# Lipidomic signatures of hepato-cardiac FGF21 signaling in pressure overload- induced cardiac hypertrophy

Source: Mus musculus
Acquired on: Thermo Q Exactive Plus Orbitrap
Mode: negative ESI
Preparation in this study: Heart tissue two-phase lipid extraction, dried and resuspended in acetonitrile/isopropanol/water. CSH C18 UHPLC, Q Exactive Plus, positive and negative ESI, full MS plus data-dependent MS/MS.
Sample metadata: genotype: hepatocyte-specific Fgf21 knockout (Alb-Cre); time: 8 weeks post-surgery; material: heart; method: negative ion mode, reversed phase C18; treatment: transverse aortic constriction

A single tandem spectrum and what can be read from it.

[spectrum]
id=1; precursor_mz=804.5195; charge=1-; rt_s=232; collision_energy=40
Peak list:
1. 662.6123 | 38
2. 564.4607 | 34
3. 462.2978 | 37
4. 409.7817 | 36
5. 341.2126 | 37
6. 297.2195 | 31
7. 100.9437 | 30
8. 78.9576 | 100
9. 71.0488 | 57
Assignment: No annotation.
